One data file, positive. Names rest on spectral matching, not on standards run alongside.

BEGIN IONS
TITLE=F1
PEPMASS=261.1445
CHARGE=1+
84.0450 68 C4H6NO+
86.0970 100 C5H12N+
130.0500 9 C5H8NO3+
132.1019 60 C6H14NO2+
142.0492 4
198.1127 10 C10H16NO3+ (CH5NO2 lost)
244.1179 6 C11H18NO5+ (NH3 lost)
261.1444 26 precursor
END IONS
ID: Putatively gamma-Glutamylleucine (C11H20N2O5, [M+H]+): CC(C)CC(NC(=O)CCC(N)C(=O)O)C(=O)O No standard was run, so an isomer is possible. Belongs to Organic acids and derivatives / Carboxylic acids and derivatives. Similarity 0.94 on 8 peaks. Retention time: 283 s.

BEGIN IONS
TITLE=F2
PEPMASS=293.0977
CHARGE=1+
56.0503 13 C3H6N+
60.0452 8 C2H6NO+
74.0607 22 C3H8NO+
86.0606 31 C4H8NO+
88.0399 13 C3H6NO2+
102.0554 8 C4H8NO2+
114.0551 16 C5H8NO2+
132.0656 87 C5H10NO3+
160.0604 100 C6H10NO4+
293.0973 39 precursor
END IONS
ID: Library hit: EDTA; C10H16N2O8; [M+H]+; O=C(O)CN(CCN(CC(=O)O)CC(=O)O)CC(=O)O. (Carboxylic acids and derivatives). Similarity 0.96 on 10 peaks. Retention time: 285 s.

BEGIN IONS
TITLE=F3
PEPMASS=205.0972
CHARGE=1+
118.0653 21 C8H8N+ (C3H5NO2 lost)
131.0604 7
132.0809 8 C9H10N+ (C2H3NO2 lost)
144.0806 15 C10H10N+ (CH3NO2 lost)
146.0599 77 C9H8NO+ (C2H5NO lost)
159.0914 10 C10H11N2+ (CH2O2 lost)
170.0598 5 C11H8NO+ (H2O + NH3 lost)
188.0705 100 C11H10NO2+ (NH3 lost)
END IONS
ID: C11H12N2O2, seen as [M+H]+. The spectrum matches Tryptophan, [nH]1cc(CC(N)C(=O)O)c2ccccc12 (MSI level 2). Alternative with the same formula: O=C(O)CNCc1c[nH]c2ccccc12. Belongs to Indoles and derivatives. Retention time: 286 s.

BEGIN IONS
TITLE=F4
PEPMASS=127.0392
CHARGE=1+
53.0394 9 C4H5+ (C2H2O3 lost)
55.0187 12 C3H3O+ (C3H4O2 lost)
57.0341 4 C3H5O+ (C3H2O2 lost)
68.9977 2 C3HO2+ (C3H6O lost)
71.0499 14 C4H7O+ (C2O2 lost)
81.0340 6 C5H5O+ (CH2O2 lost)
81.0704 4
99.0445 7 C5H7O2+ (CO lost)
109.0288 2 C6H5O2+ (H2O lost)
109.0482 2
127.0391 100 precursor
END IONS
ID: Ion formula C6H7O3+; adduct and structure open. Class: Pyrans. Estimated probability 1.00. Retention time: 286 s.

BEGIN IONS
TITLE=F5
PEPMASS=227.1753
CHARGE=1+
55.0551 18 C4H7+
55.9351 5
83.0861 7 C6H11+
100.1125 100 C6H14N+
209.1647 15 C12H21N2O+ (H2O lost)
227.1753 43 precursor
END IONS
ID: Ion formula C12H23N2O2+; adduct and structure open. Estimated probability 1.00. Retention time: 289 s.

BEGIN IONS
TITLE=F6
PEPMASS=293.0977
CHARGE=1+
56.0503 13 C3H6N+
60.0452 10 C2H6NO+
74.0607 20 C3H8NO+
86.0606 28 C4H8NO+
88.0399 13 C3H6NO2+
102.0553 9 C4H8NO2+
114.0551 19 C5H8NO2+
132.0656 82 C5H10NO3+
160.0604 100 C6H10NO4+
293.0974 40 precursor
END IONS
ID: C10H16N2O8, seen as [M+H]+. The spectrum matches EDTA, O=C(O)CN(CCN(CC(=O)O)CC(=O)O)CC(=O)O (MSI level 2). Class: Carboxylic acids and derivatives. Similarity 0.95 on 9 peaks. Retention time: 291 s.

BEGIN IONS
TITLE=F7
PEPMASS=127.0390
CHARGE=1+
53.0394 10 C4H5+ (C2H2O3 lost)
55.0187 18 C3H3O+ (C3H4O2 lost)
57.0344 4 C3H5O+ (C3H2O2 lost)
71.0499 18 C4H7O+ (C2O2 lost)
81.0298 2
81.0343 5 C5H5O+ (CH2O2 lost)
81.0453 3
81.0706 3
82.0655 2
88.9892 2
99.0442 3 C5H7O2+ (CO lost)
109.0284 3 C6H5O2+ (H2O lost)
118.9566 2
127.0392 100 precursor
END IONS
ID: Ion formula C6H7O3+; adduct and structure open. Class: Pyrans. Estimated probability 1.00. Retention time: 293 s.

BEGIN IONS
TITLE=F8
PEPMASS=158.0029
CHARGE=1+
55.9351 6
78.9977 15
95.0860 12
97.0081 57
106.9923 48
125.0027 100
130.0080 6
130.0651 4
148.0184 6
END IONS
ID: No annotation. Retention time: 295 s.

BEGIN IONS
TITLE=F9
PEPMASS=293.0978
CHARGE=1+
56.0503 15 C3H6N+
60.0452 12 C2H6NO+
74.0608 18 C3H8NO+
86.0606 26 C4H8NO+
88.0399 15 C3H6NO2+
102.0554 8 C4H8NO2+
114.0552 13 C5H8NO2+
132.0656 81 C5H10NO3+
160.0604 100 C6H10NO4+
293.0978 43 precursor
END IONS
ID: EDTA, C10H16N2O8, [M+H]+, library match (level 2). SMILES O=C(O)CN(CCN(CC(=O)O)CC(=O)O)CC(=O)O. (Carboxylic acids and derivatives). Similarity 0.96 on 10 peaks. Retention time: 298 s.

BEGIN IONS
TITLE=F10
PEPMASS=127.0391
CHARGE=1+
53.0394 12 C4H5+ (C2H2O3 lost)
55.0187 16 C3H3O+ (C3H4O2 lost)
55.0550 3 C4H7+ (C2O3 lost)
57.0343 5 C3H5O+ (C3H2O2 lost)
67.9353 3
71.0498 18 C4H7O+ (C2O2 lost)
80.8921 2
81.0341 7 C5H5O+ (CH2O2 lost)
81.0704 6
99.0447 5 C5H7O2+ (CO lost)
127.0391 100 precursor
END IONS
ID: Ion formula C6H7O3+; adduct and structure open. Class: Pyrans. Estimated probability 1.00. Retention time: 299 s.

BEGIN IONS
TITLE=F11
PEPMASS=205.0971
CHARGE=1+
118.0653 22 C8H8N+ (C3H5NO2 lost)
132.0808 6 C9H10N+ (C2H3NO2 lost)
144.0806 13 C10H10N+ (CH3NO2 lost)
146.0599 70 C9H8NO+ (C2H5NO lost)
159.0913 9 C10H11N2+ (CH2O2 lost)
170.0599 5 C11H8NO+ (H2O + NH3 lost)
188.0705 100 C11H10NO2+ (NH3 lost)
END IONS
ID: Neutral formula C11H12N2O2 ([M+H]+); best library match Tryptophan, SMILES NC(Cc1c[nH]c2ccccc12)C(=O)O. The isomer O=C(O)CNCc1c[nH]c2ccccc12 fits about as well. (Organoheterocyclic compounds / Indoles and derivatives). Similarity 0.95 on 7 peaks. Retention time: 299 s.

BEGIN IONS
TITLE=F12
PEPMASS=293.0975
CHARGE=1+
56.0503 15 C3H6N+
60.0452 11 C2H6NO+
74.0607 16 C3H8NO+
86.0606 23 C4H8NO+
88.0399 12 C3H6NO2+
102.0555 6 C4H8NO2+
114.0552 14 C5H8NO2+
132.0656 77 C5H10NO3+
160.0604 100 C6H10NO4+
293.0976 37 precursor
END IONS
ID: EDTA, C10H16N2O8, [M+H]+, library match (level 2). SMILES O=C(O)CN(CCN(CC(=O)O)CC(=O)O)CC(=O)O. Compound class: Carboxylic acids and derivatives. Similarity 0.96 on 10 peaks. Retention time: 303 s.

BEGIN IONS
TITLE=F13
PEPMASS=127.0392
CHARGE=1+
53.0394 9 C4H5+ (C2H2O3 lost)
55.0187 23 C3H3O+ (C3H4O2 lost)
57.0343 6 C3H5O+ (C3H2O2 lost)
59.0389 3
71.0498 17 C4H7O+ (C2O2 lost)
81.0342 6 C5H5O+ (CH2O2 lost)
81.0706 5
99.0445 4 C5H7O2+ (CO lost)
127.0392 100 precursor
END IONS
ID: Ion formula C6H7O3+; adduct and structure open. Class: Pyrans. Estimated probability 1.00. Retention time: 305 s.

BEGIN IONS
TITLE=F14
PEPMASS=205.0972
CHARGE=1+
67.0548 5
72.0814 7
118.0655 30 C8H8N+ (C3H5NO2 lost)
132.0808 8 C9H10N+ (C2H3NO2 lost)
144.0810 15 C10H10N+ (CH3NO2 lost)
146.0599 72 C9H8NO+ (C2H5NO lost)
159.0915 8 C10H11N2+ (CH2O2 lost)
188.0704 100 C11H10NO2+ (NH3 lost)
END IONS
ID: Tryptophan, C11H12N2O2, [M+H]+, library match (level 2). SMILES NC(Cc1c[nH]c2ccccc12)C(=O)O Could also be O=C(O)CNCc1c[nH]c2ccccc12. Compound class: Indoles and derivatives. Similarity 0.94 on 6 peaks. Retention time: 306 s.

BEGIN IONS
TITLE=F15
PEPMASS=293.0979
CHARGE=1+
56.0503 12 C3H6N+
60.0451 10 C2H6NO+
74.0606 19 C3H8NO+
86.0606 26 C4H8NO+
88.0398 12 C3H6NO2+
102.0554 7 C4H8NO2+
114.0552 15 C5H8NO2+
132.0655 81 C5H10NO3+
160.0603 100 C6H10NO4+
293.0975 40 precursor
END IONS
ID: [M+H]+ of EDTA (C10H16N2O8); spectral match. O=C(O)CN(CCN(CC(=O)O)CC(=O)O)CC(=O)O. Compound class: Organic acids and derivatives > Carboxylic acids and derivatives. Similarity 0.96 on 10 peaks. Retention time: 310 s.

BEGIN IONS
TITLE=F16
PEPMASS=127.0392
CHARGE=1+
53.0394 12 C4H5+ (C2H2O3 lost)
55.0186 21 C3H3O+ (C3H4O2 lost)
55.0798 3
57.0343 8 C3H5O+ (C3H2O2 lost)
71.0498 18 C4H7O+ (C2O2 lost)
81.0342 6 C5H5O+ (CH2O2 lost)
99.0446 4 C5H7O2+ (CO lost)
127.0392 100 precursor
END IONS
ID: Ion formula C6H7O3+; adduct and structure open. Class: Pyrans. Estimated probability 1.00. Retention time: 312 s.

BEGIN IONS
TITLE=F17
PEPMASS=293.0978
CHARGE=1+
56.0503 13 C3H6N+
60.0452 9 C2H6NO+
74.0608 15 C3H8NO+
86.0606 23 C4H8NO+
86.0970 4
88.0398 13 C3H6NO2+
102.0553 8 C4H8NO2+
114.0553 15 C5H8NO2+
120.0808 10
132.0656 79 C5H10NO3+
160.0604 100 C6H10NO4+
293.0977 43 precursor
END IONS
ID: [M+H]+ of EDTA (C10H16N2O8); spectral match. O=C(O)CN(CCN(CC(=O)O)CC(=O)O)CC(=O)O. (Organic acids and derivatives / Carboxylic acids and derivatives). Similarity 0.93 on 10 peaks. Retention time: 316 s.

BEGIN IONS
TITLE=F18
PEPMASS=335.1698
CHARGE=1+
53.0392 7 C4H5+
55.0186 13 C3H3O+
55.0550 100 C4H7+
57.0343 17 C3H5O+
61.0291 7 C2H5O2+
67.0550 23 C5H7+
69.0342 82 C4H5O+
69.0706 8 C5H9+
71.0498 5 C4H7O+
79.0548 8 C6H7+
81.0341 40 C5H5O+
81.0707 8 C6H9+
83.0498 38 C5H7O+
83.0861 26 C6H11+
85.0290 9 C4H5O2+
96.1264 6
97.1016 63 C7H13+
101.8676 5
107.0857 12 C8H11+
111.0445 47 C6H7O2+
125.0964 61 C8H13O+
129.0548 23 C6H9O3+
135.0811 6 C9H11O+
147.0667 6 C6H11O4+
171.1010 7
176.1432 7
181.1344 5
189.1122 37 C9H17O4+
299.1485 62 C15H23O6+ (2 H2O lost)
317.1595 75 C15H25O7+ (H2O lost)
335.1700 8 precursor
END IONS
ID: C15H27O8+; most likely C15H26O8 as [M+H]+. No structure assigned. Estimated probability 0.77. Retention time: 319 s.

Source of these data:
Sample origin: Mus musculus domesticus
MS platform: Q Exactive
Study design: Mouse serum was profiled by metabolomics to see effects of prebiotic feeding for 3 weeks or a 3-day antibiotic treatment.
Material: serum
Data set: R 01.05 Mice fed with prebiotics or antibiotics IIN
